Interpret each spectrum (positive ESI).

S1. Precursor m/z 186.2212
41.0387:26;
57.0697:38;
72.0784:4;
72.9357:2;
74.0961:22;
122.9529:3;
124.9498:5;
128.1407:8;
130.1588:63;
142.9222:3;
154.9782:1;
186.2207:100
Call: The ion is C12H28N+. Likely class: Organonitrogen compounds. (p = 1.00).
Fragment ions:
  41.0387 = C3H5+ (loss of C9H23N)
  57.0697 = C4H9+ (loss of C8H19N)
  74.0961 = C4H12N+ (loss of C8H16)
  130.1588 = C8H20N+ (loss of C4H8)
  186.2207 = C12H28N+ precursor

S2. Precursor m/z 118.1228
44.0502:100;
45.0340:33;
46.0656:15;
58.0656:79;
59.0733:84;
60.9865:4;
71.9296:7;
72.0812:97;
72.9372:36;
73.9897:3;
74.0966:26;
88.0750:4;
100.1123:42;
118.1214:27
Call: Level 3: C6H15NO | [M+H]+ | N,N-Diethylethanolamine or isomer | CCN(CC)CCO. Belongs to Organic nitrogen compounds > Organonitrogen compounds. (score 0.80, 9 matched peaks).
Fragment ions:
  44.0502 = C2H6N+ (loss of C4H10O)
  45.0340 = C2H5O+ (loss of C4H11N)
  46.0656 = C2H8N+ (loss of C4H8O)
  58.0656 = C3H8N+ (loss of C3H8O)
  72.0812 = C4H10N+ (loss of C2H6O)
  74.0966 = C4H12N+ (loss of C2H4O)
  100.1123 = C6H14N+ (loss of H2O)
  118.1214 = C6H16NO+ precursor

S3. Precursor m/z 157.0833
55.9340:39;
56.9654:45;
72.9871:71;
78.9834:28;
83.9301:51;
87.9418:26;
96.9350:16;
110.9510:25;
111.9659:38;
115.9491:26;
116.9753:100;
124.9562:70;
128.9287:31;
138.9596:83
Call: Unknown.

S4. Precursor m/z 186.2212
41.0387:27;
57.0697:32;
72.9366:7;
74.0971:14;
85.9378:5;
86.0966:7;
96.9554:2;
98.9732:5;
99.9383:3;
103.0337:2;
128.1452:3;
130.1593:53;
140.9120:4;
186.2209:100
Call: The ion is C12H28N+. Likely class: Organonitrogen compounds. (p = 1.00).
Fragment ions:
  41.0387 = C3H5+ (loss of C9H23N)
  57.0697 = C4H9+ (loss of C8H19N)
  74.0971 = C4H12N+ (loss of C8H16)
  86.0966 = C5H12N+ (loss of C7H16)
  130.1593 = C8H20N+ (loss of C4H8)
  186.2209 = C12H28N+ precursor

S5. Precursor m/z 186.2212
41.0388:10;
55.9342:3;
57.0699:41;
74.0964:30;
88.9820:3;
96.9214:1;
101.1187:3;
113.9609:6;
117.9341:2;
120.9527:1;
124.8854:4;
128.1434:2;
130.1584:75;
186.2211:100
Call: The ion is C12H28N+. Likely class: Organonitrogen compounds. (p = 1.00).
Fragment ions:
  41.0388 = C3H5+ (loss of C9H23N)
  57.0699 = C4H9+ (loss of C8H19N)
  74.0964 = C4H12N+ (loss of C8H16)
  130.1584 = C8H20N+ (loss of C4H8)
  186.2211 = C12H28N+ precursor

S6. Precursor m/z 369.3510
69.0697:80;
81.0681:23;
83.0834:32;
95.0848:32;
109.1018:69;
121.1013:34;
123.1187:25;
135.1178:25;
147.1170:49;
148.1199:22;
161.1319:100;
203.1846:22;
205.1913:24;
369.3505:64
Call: The ion is C27H45+. Likely class: Steroids and steroid derivatives. (p = 0.99).
Possible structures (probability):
  Cholesterol, CC(C)CCCC(C)C1CCC2C3CC=C4CC(O)CCC4(C)C3CCC12C as [M+H-H2O]+ 0.11
  9,10-seco-5,7,10(19)-cholestatriene, C=C1CCCCC1=CC=C1CCCC2(C)C1CCC2C(C)CCCC(C)C as [M+H]+ 0.06
  CC(C)CCCC(C)C1C(O)CC2C3CC=C4CCCCC4(C)C3CCC21C as [M+H-H2O]+ 0.04
  5alpha-cholest-7-en-3beta-ol, CC(C)CCCC(C)C1CCC2C3=CCC4CC(O)CCC4(C)C3CCC21C as [M+H-H2O]+ 0.04
  none of these 0.75
Fragment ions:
  69.0697 = C5H9+
  95.0848 = C7H11+
  109.1018 = C8H13+
  121.1013 = C9H13+
  147.1170 = C11H15+
  161.1319 = C12H17+
  369.3505 = C27H45+ precursor

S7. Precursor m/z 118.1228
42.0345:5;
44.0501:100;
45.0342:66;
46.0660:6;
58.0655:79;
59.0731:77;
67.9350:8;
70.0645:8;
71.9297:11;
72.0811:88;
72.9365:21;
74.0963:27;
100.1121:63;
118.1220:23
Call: Level 3: C6H15NO | [M+H]+ | N,N-Diethylethanolamine or isomer | CCN(CC)CCO. Belongs to Organonitrogen compounds. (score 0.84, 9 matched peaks).
Fragment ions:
  44.0501 = C2H6N+ (loss of C4H10O)
  45.0342 = C2H5O+ (loss of C4H11N)
  46.0660 = C2H8N+ (loss of C4H8O)
  58.0655 = C3H8N+ (loss of C3H8O)
  70.0645 = C4H8N+ (loss of C2H8O)
  72.0811 = C4H10N+ (loss of C2H6O)
  74.0963 = C4H12N+ (loss of C2H4O)
  100.1121 = C6H14N+ (loss of H2O)
  118.1220 = C6H16NO+ precursor

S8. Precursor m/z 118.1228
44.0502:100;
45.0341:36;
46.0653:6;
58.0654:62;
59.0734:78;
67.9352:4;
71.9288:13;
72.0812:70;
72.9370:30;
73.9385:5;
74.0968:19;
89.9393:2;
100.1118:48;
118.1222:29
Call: C6H15NO, [M+H]+: N,N-Diethylethanolamine or an isomer (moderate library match). CCN(CC)CCO. (Organic nitrogen compounds > Organonitrogen compounds). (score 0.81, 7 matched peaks).
Fragment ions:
  44.0502 = C2H6N+ (loss of C4H10O)
  45.0341 = C2H5O+ (loss of C4H11N)
  46.0653 = C2H8N+ (loss of C4H8O)
  58.0654 = C3H8N+ (loss of C3H8O)
  72.0812 = C4H10N+ (loss of C2H6O)
  74.0968 = C4H12N+ (loss of C2H4O)
  100.1118 = C6H14N+ (loss of H2O)
  118.1222 = C6H16NO+ precursor

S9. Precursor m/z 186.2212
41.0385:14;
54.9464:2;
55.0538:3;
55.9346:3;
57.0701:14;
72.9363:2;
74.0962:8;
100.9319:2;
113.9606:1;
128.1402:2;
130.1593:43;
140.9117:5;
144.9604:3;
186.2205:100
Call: The ion is C12H28N+. Likely class: Organonitrogen compounds. (p = 1.00).
Fragment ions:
  41.0385 = C3H5+ (loss of C9H23N)
  55.0538 = C4H7+ (loss of C8H21N)
  57.0701 = C4H9+ (loss of C8H19N)
  74.0962 = C4H12N+ (loss of C8H16)
  130.1593 = C8H20N+ (loss of C4H8)
  186.2205 = C12H28N+ precursor

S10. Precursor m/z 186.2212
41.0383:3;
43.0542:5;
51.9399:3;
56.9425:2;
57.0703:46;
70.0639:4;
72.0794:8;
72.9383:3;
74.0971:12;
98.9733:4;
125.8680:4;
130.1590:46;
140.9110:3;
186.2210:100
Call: The ion is C12H28N+. Likely class: Organonitrogen compounds. (p = 1.00).
Fragment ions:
  41.0383 = C3H5+ (loss of C9H23N)
  43.0542 = C3H7+ (loss of C9H21N)
  57.0703 = C4H9+ (loss of C8H19N)
  74.0971 = C4H12N+ (loss of C8H16)
  130.1590 = C8H20N+ (loss of C4H8)
  186.2210 = C12H28N+ precursor

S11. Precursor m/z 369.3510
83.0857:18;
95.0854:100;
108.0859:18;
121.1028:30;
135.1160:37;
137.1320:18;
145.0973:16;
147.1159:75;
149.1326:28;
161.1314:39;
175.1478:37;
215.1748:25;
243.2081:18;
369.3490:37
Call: The ion is C27H45+. Likely class: Steroids and steroid derivatives. (p = 1.00).
Possible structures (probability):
  5alpha-cholest-7-en-3beta-ol, CC(C)CCCC(C)C1CCC2C3=CCC4CC(O)CCC4(C)C3CCC21C as [M+H-H2O]+ 0.10
  Cholesterol, CC(C)CCCC(C)C1CCC2C3CC=C4CC(O)CCC4(C)C3CCC12C as [M+H-H2O]+ 0.09
  CC(C)CCCC(C)C1CCC2C3C(CCC12C)C1(C)CCC(O)CC12CC32 as [M+H-H2O]+ 0.08
  C=C(C)CCC(C)C1CCC2C3CC=C4CC(C)CCC4(C)C3CCC12C as [M+H]+ 0.04
  C=C(CCCC(C)C)C1CCC2C3CC=C4CCCCC4(C)C3CCC12C as [M+H]+ 0.04
  none of these 0.65
Fragment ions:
  83.0857 = C6H11+
  95.0854 = C7H11+
  135.1160 = C10H15+
  137.1320 = C10H17+
  147.1159 = C11H15+
  149.1326 = C11H17+
  161.1314 = C12H17+
  175.1478 = C13H19+ (loss of C14H26)
  369.3490 = C27H45+ precursor

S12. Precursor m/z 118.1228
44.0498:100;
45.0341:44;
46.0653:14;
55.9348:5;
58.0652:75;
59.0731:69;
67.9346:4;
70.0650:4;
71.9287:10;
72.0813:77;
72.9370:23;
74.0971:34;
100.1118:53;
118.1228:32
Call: Level 3: C6H15NO | [M+H]+ | N,N-Diethylethanolamine or isomer | CCN(CC)CCO. (Organic nitrogen compounds / Organonitrogen compounds). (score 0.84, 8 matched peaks).
Fragment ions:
  44.0498 = C2H6N+ (loss of C4H10O)
  45.0341 = C2H5O+ (loss of C4H11N)
  46.0653 = C2H8N+ (loss of C4H8O)
  58.0652 = C3H8N+ (loss of C3H8O)
  70.0650 = C4H8N+ (loss of C2H8O)
  72.0813 = C4H10N+ (loss of C2H6O)
  74.0971 = C4H12N+ (loss of C2H4O)
  100.1118 = C6H14N+ (loss of H2O)
  118.1228 = C6H16NO+ precursor

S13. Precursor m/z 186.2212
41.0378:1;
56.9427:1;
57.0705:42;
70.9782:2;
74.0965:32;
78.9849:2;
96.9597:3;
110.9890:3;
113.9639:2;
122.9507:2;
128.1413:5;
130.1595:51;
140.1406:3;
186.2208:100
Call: The ion is C12H28N+. Likely class: Organonitrogen compounds. (p = 1.00).
Fragment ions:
  57.0705 = C4H9+ (loss of C8H19N)
  74.0965 = C4H12N+ (loss of C8H16)
  130.1595 = C8H20N+ (loss of C4H8)
  186.2208 = C12H28N+ precursor

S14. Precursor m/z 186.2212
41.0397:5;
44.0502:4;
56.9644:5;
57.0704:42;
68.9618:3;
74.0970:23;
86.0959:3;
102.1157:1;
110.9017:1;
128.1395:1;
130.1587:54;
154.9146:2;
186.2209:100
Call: The ion is C12H28N+. Likely class: Organonitrogen compounds. (p = 1.00).
Fragment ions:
  44.0502 = C2H6N+ (loss of C10H22)
  57.0704 = C4H9+ (loss of C8H19N)
  74.0970 = C4H12N+ (loss of C8H16)
  86.0959 = C5H12N+ (loss of C7H16)
  130.1587 = C8H20N+ (loss of C4H8)
  186.2209 = C12H28N+ precursor

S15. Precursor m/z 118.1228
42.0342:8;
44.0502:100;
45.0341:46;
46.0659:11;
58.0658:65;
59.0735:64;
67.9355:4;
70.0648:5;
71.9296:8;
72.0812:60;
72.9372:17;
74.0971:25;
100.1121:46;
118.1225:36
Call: [M+H]+ of C6H15NO. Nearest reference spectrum N,N-Diethylethanolamine, CCN(CC)CCO; the fit is partial, so an isomer is as likely. (Organic nitrogen compounds > Organonitrogen compounds). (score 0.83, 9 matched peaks).
Fragment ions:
  44.0502 = C2H6N+ (loss of C4H10O)
  45.0341 = C2H5O+ (loss of C4H11N)
  46.0659 = C2H8N+ (loss of C4H8O)
  58.0658 = C3H8N+ (loss of C3H8O)
  70.0648 = C4H8N+ (loss of C2H8O)
  72.0812 = C4H10N+ (loss of C2H6O)
  74.0971 = C4H12N+ (loss of C2H4O)
  100.1121 = C6H14N+ (loss of H2O)
  118.1225 = C6H16NO+ precursor

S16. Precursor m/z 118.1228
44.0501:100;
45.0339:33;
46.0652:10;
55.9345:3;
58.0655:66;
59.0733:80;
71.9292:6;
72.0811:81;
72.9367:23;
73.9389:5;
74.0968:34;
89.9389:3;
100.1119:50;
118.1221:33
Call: Tentative: N,N-Diethylethanolamine (C6H15NO, [M+H]+), CCN(CC)CCO, or a close isomer. Compound class: Organonitrogen compounds. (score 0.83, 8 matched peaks).
Fragment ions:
  44.0501 = C2H6N+ (loss of C4H10O)
  45.0339 = C2H5O+ (loss of C4H11N)
  46.0652 = C2H8N+ (loss of C4H8O)
  58.0655 = C3H8N+ (loss of C3H8O)
  72.0811 = C4H10N+ (loss of C2H6O)
  74.0968 = C4H12N+ (loss of C2H4O)
  100.1119 = C6H14N+ (loss of H2O)
  118.1221 = C6H16NO+ precursor

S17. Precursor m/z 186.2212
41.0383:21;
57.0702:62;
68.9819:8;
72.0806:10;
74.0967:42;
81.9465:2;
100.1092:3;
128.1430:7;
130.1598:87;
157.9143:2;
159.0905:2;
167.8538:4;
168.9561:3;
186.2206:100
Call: The ion is C12H28N+. Likely class: Organonitrogen compounds. (p = 1.00).
Fragment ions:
  41.0383 = C3H5+ (loss of C9H23N)
  57.0702 = C4H9+ (loss of C8H19N)
  72.0806 = C4H10N+ (loss of C8H18)
  74.0967 = C4H12N+ (loss of C8H16)
  128.1430 = C8H18N+ (loss of C4H10)
  130.1598 = C8H20N+ (loss of C4H8)
  186.2206 = C12H28N+ precursor

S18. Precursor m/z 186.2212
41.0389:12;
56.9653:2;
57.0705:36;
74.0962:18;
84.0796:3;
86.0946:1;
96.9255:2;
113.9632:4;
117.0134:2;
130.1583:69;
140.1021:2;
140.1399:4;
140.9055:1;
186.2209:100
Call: The ion is C12H28N+. Likely class: Organonitrogen compounds. (p = 1.00).
Fragment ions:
  41.0389 = C3H5+ (loss of C9H23N)
  57.0705 = C4H9+ (loss of C8H19N)
  74.0962 = C4H12N+ (loss of C8H16)
  130.1583 = C8H20N+ (loss of C4H8)
  186.2209 = C12H28N+ precursor

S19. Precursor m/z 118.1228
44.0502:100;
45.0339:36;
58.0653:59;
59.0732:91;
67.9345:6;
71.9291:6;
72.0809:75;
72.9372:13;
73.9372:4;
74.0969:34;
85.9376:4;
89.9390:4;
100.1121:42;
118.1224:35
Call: Tentative: N,N-Diethylethanolamine (C6H15NO, [M+H]+), CCN(CC)CCO, or a close isomer. (Organic nitrogen compounds > Organonitrogen compounds). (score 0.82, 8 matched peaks).
Fragment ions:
  44.0502 = C2H6N+ (loss of C4H10O)
  45.0339 = C2H5O+ (loss of C4H11N)
  58.0653 = C3H8N+ (loss of C3H8O)
  72.0809 = C4H10N+ (loss of C2H6O)
  74.0969 = C4H12N+ (loss of C2H4O)
  100.1121 = C6H14N+ (loss of H2O)
  118.1224 = C6H16NO+ precursor

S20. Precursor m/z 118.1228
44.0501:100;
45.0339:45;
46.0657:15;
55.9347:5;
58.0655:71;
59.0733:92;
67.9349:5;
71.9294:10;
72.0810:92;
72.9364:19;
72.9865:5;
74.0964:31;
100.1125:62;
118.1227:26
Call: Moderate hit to N,N-Diethylethanolamine, CCN(CC)CCO; C6H15NO as [M+H]+. The formula is firmer than the structure. (Organonitrogen compounds). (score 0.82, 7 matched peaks).
Fragment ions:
  44.0501 = C2H6N+ (loss of C4H10O)
  45.0339 = C2H5O+ (loss of C4H11N)
  46.0657 = C2H8N+ (loss of C4H8O)
  58.0655 = C3H8N+ (loss of C3H8O)
  72.0810 = C4H10N+ (loss of C2H6O)
  74.0964 = C4H12N+ (loss of C2H4O)
  100.1125 = C6H14N+ (loss of H2O)
  118.1227 = C6H16NO+ precursor

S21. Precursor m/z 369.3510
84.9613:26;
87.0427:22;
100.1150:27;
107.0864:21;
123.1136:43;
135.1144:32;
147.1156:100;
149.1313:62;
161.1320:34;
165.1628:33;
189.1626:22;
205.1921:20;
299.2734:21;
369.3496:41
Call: The ion is C27H45+. Likely class: Steroids and steroid derivatives. (p = 0.99).
Possible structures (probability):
  CC(C)=CCCC(C)C1CCC2C3CC=C4CCCCC4(C)C3CCC12C as [M+H]+ 0.14
  Cholesterol, CC(C)CCCC(C)C1CCC2C3CC=C4CC(O)CCC4(C)C3CCC12C as [M+H-H2O]+ 0.05
  CC(C)CCCC(C)C1CCC2C3C(CCC12C)C1(C)CCC(O)CC12CC32 as [M+H-H2O]+ 0.04
  none of these 0.77
Fragment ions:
  147.1156 = C11H15+
  149.1313 = C11H17+
  161.1320 = C12H17+
  165.1628 = C12H21+
  189.1626 = C14H21+ (loss of C13H24)
  299.2734 = C22H35+ (loss of C5H10)
  369.3496 = C27H45+ precursor

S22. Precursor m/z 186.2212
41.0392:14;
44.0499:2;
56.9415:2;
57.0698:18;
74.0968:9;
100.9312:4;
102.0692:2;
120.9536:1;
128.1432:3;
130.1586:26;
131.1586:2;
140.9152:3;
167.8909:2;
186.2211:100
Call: The ion is C12H28N+. Likely class: Organonitrogen compounds. (p = 1.00).
Fragment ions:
  41.0392 = C3H5+ (loss of C9H23N)
  44.0499 = C2H6N+ (loss of C10H22)
  57.0698 = C4H9+ (loss of C8H19N)
  74.0968 = C4H12N+ (loss of C8H16)
  128.1432 = C8H18N+ (loss of C4H10)
  130.1586 = C8H20N+ (loss of C4H8)
  186.2211 = C12H28N+ precursor

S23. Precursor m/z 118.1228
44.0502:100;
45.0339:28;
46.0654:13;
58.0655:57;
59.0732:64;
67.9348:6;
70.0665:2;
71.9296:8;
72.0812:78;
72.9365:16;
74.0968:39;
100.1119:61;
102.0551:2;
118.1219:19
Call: Putatively N,N-Diethylethanolamine (C6H15NO, [M+H]+): C(O)CN(CC)CC. Belongs to Organic nitrogen compounds > Organonitrogen compounds. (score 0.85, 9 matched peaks).
Fragment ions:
  44.0502 = C2H6N+ (loss of C4H10O)
  45.0339 = C2H5O+ (loss of C4H11N)
  46.0654 = C2H8N+ (loss of C4H8O)
  58.0655 = C3H8N+ (loss of C3H8O)
  72.0812 = C4H10N+ (loss of C2H6O)
  74.0968 = C4H12N+ (loss of C2H4O)
  100.1119 = C6H14N+ (loss of H2O)
  118.1219 = C6H16NO+ precursor

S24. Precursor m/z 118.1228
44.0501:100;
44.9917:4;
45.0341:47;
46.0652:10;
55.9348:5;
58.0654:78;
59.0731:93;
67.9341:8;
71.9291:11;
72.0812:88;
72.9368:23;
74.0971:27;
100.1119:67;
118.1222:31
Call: Formula C6H15NO, ion [M+H]+. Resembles N,N-Diethylethanolamine (CCN(CC)CCO) but not peak for peak; possibly an isomer. Compound class: Organic nitrogen compounds / Organonitrogen compounds. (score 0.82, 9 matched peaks).
Fragment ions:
  44.0501 = C2H6N+ (loss of C4H10O)
  45.0341 = C2H5O+ (loss of C4H11N)
  46.0652 = C2H8N+ (loss of C4H8O)
  58.0654 = C3H8N+ (loss of C3H8O)
  72.0812 = C4H10N+ (loss of C2H6O)
  74.0971 = C4H12N+ (loss of C2H4O)
  100.1119 = C6H14N+ (loss of H2O)
  118.1222 = C6H16NO+ precursor

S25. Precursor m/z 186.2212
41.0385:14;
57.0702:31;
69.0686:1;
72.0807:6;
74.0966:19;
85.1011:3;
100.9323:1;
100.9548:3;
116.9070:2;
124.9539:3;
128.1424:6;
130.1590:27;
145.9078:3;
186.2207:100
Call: The ion is C12H28N+. Likely class: Organonitrogen compounds. (p = 1.00).
Fragment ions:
  41.0385 = C3H5+ (loss of C9H23N)
  57.0702 = C4H9+ (loss of C8H19N)
  72.0807 = C4H10N+ (loss of C8H18)
  74.0966 = C4H12N+ (loss of C8H16)
  85.1011 = C6H13+ (loss of C6H15N)
  128.1424 = C8H18N+ (loss of C4H10)
  130.1590 = C8H20N+ (loss of C4H8)
  186.2207 = C12H28N+ precursor

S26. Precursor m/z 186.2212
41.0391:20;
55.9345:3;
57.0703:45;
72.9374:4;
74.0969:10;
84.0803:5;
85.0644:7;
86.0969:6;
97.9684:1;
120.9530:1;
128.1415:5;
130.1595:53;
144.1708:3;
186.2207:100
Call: The ion is C12H28N+. Likely class: Organonitrogen compounds. (p = 1.00).
Fragment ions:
  41.0391 = C3H5+ (loss of C9H23N)
  57.0703 = C4H9+ (loss of C8H19N)
  74.0969 = C4H12N+ (loss of C8H16)
  86.0969 = C5H12N+ (loss of C7H16)
  130.1595 = C8H20N+ (loss of C4H8)
  186.2207 = C12H28N+ precursor

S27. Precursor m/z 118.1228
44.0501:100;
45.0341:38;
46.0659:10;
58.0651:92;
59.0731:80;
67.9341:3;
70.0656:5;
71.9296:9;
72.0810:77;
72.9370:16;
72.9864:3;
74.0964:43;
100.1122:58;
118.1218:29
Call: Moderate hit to N,N-Diethylethanolamine, CCN(CC)CCO; C6H15NO as [M+H]+. The formula is firmer than the structure. Belongs to Organic nitrogen compounds / Organonitrogen compounds. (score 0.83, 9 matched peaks).
Fragment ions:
  44.0501 = C2H6N+ (loss of C4H10O)
  45.0341 = C2H5O+ (loss of C4H11N)
  46.0659 = C2H8N+ (loss of C4H8O)
  58.0651 = C3H8N+ (loss of C3H8O)
  70.0656 = C4H8N+ (loss of C2H8O)
  72.0810 = C4H10N+ (loss of C2H6O)
  74.0964 = C4H12N+ (loss of C2H4O)
  100.1122 = C6H14N+ (loss of H2O)
  118.1218 = C6H16NO+ precursor

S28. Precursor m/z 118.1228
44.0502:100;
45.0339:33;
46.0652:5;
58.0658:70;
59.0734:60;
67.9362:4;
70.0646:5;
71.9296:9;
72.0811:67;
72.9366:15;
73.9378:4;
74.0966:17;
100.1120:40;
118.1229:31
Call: Formula C6H15NO, ion [M+H]+. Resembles N,N-Diethylethanolamine (CCN(CC)CCO) but not peak for peak; possibly an isomer. Compound class: Organonitrogen compounds. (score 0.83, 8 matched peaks).
Fragment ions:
  44.0502 = C2H6N+ (loss of C4H10O)
  45.0339 = C2H5O+ (loss of C4H11N)
  46.0652 = C2H8N+ (loss of C4H8O)
  58.0658 = C3H8N+ (loss of C3H8O)
  70.0646 = C4H8N+ (loss of C2H8O)
  72.0811 = C4H10N+ (loss of C2H6O)
  74.0966 = C4H12N+ (loss of C2H4O)
  100.1120 = C6H14N+ (loss of H2O)
  118.1229 = C6H16NO+ precursor

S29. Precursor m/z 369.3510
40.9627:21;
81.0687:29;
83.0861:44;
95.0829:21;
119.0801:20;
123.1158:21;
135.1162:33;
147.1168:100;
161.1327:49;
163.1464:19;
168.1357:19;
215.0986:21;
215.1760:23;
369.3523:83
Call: The ion is C27H45+. Likely class: Steroids and steroid derivatives. (p = 0.99).
Possible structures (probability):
  CC(C)=CCCC(C)C1CCC2C3CC=C4CCCCC4(C)C3CCC12C as [M+H]+ 0.05
  CC(C)CCCC(C)C1CCC2C3CC(O)C4=CCCCC4(C)C3CCC12C as [M+H-H2O]+ 0.03
  CC(C)CCCC(C)C1CCC2C3C(O)CC4=CCCCC4(C)C3CCC12C as [M+H-H2O]+ 0.03
  Cholesterol, CC(C)CCCC(C)C1CCC2C3CC=C4CC(O)CCC4(C)C3CCC12C as [M+H-H2O]+ 0.03
  none of these 0.86
Fragment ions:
  81.0687 = C6H9+
  83.0861 = C6H11+
  123.1158 = C9H15+
  135.1162 = C10H15+
  147.1168 = C11H15+
  161.1327 = C12H17+
  369.3523 = C27H45+ precursor

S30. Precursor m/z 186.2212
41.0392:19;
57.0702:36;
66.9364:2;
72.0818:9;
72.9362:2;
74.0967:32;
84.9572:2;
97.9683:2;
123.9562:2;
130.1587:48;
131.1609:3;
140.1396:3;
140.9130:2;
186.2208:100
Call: The ion is C12H28N+. Likely class: Organonitrogen compounds. (p = 1.00).
Fragment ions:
  41.0392 = C3H5+ (loss of C9H23N)
  57.0702 = C4H9+ (loss of C8H19N)
  74.0967 = C4H12N+ (loss of C8H16)
  130.1587 = C8H20N+ (loss of C4H8)
  186.2208 = C12H28N+ precursor

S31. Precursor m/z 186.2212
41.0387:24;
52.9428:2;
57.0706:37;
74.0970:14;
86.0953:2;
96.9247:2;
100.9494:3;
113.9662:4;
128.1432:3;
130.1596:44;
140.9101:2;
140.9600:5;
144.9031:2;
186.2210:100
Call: The ion is C12H28N+. Likely class: Organonitrogen compounds. (p = 1.00).
Fragment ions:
  41.0387 = C3H5+ (loss of C9H23N)
  57.0706 = C4H9+ (loss of C8H19N)
  74.0970 = C4H12N+ (loss of C8H16)
  86.0953 = C5H12N+ (loss of C7H16)
  128.1432 = C8H18N+ (loss of C4H10)
  130.1596 = C8H20N+ (loss of C4H8)
  186.2210 = C12H28N+ precursor

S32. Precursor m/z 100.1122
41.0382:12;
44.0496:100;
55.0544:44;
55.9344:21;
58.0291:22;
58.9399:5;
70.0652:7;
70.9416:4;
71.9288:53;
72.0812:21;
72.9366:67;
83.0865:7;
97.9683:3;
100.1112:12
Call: Ion C6H14N+, likely [M+H]+ of C6H13N; structure open. (p = 0.97).
Possible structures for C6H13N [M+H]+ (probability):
  CC1CCCCN1 0.23
  4-Methylpiperidine, CC1CCNCC1 0.06
  Hexamethyleneimine, C1CCCNCC1 0.05
  Cyclohexylamine, NC1CCCCC1 0.05
  none of these 0.61
Fragment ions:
  41.0382 = C3H5+ (loss of C3H9N)
  44.0496 = C2H6N+ (loss of C4H8)
  55.0544 = C4H7+ (loss of C2H7N)
  70.0652 = C4H8N+ (loss of C2H6)
  72.0812 = C4H10N+ (loss of C2H4)
  100.1112 = C6H14N+ precursor

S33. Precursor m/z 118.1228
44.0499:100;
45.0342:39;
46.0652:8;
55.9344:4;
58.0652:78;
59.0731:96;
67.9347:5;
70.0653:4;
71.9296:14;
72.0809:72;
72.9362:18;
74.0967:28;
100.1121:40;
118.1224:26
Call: Tentative: N,N-Diethylethanolamine (C6H15NO, [M+H]+), CCN(CC)CCO, or a close isomer. (Organic nitrogen compounds / Organonitrogen compounds). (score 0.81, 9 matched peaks).
Fragment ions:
  44.0499 = C2H6N+ (loss of C4H10O)
  45.0342 = C2H5O+ (loss of C4H11N)
  46.0652 = C2H8N+ (loss of C4H8O)
  58.0652 = C3H8N+ (loss of C3H8O)
  70.0653 = C4H8N+ (loss of C2H8O)
  72.0809 = C4H10N+ (loss of C2H6O)
  74.0967 = C4H12N+ (loss of C2H4O)
  100.1121 = C6H14N+ (loss of H2O)
  118.1224 = C6H16NO+ precursor

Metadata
Source: Homo sapiens
Acquired on: 6545 Q-TOF LC/MS
Data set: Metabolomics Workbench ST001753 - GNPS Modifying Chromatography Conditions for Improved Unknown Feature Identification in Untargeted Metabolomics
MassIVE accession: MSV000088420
